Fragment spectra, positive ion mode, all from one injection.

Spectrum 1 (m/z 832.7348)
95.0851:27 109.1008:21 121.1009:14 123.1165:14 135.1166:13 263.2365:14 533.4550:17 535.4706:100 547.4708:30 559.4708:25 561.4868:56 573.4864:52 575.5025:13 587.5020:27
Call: Level 3: TG 49:3 | C52H94O6 | [M+NH4]+. RT = 26.8 min

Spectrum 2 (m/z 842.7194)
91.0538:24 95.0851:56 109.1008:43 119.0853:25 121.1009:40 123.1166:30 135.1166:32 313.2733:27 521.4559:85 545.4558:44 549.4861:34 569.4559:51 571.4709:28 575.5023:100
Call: Level 3: TG 50:5 | C53H92O6 | [M+NH4]+. RT = 26.4 min

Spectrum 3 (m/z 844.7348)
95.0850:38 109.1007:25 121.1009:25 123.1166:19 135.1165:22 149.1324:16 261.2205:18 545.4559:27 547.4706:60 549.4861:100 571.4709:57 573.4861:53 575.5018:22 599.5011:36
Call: [M+NH4]+ of TG 50:4, C53H94O6 (rule-based lipid annotation). RT = 26.7 min

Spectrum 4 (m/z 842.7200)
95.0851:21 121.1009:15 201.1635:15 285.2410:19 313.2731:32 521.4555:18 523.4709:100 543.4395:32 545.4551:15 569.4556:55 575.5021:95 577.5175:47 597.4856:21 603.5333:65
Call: Lipid: TG 50:5 (C53H92O6, [M+NH4]+). RT = 26.6 min

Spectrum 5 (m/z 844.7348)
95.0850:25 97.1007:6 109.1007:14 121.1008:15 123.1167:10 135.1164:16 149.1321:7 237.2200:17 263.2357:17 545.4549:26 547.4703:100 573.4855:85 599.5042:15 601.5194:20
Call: Lipid: TG 50:4 (C53H94O6, [M+NH4]+). Sum composition; the individual chains are not resolved. RT = 26.5 min

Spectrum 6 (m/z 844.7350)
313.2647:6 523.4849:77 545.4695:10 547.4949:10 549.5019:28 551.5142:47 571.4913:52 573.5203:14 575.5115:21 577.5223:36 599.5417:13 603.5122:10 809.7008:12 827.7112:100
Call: Composition C53H98NO6+; not identified further. Class: Glycerolipids. RT = 26.9 min

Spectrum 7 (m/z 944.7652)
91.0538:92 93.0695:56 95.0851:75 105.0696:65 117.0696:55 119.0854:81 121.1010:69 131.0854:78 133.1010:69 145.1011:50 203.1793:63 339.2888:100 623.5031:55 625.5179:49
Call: C61H102NO6+; most likely C61H98O6 as [M+NH4]+. No structure assigned. Class: Glycerolipids. RT = 26.4 min

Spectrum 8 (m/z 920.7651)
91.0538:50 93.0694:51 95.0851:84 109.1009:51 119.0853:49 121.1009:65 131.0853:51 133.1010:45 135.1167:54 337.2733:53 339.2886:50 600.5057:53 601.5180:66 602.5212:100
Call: triacylglycerol; TG 56:8; C59H98O6; [M+NH4]+. RT = 26.6 min

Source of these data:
Organism or sample type: Homo sapiens
Acquired on: LTQ Velos ETD
Study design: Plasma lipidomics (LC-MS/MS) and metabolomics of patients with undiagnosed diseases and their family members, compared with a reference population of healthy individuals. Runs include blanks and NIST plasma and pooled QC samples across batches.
Method: LC-MS/MS lipidomics, positive mode
Material: blood plasma
Clinical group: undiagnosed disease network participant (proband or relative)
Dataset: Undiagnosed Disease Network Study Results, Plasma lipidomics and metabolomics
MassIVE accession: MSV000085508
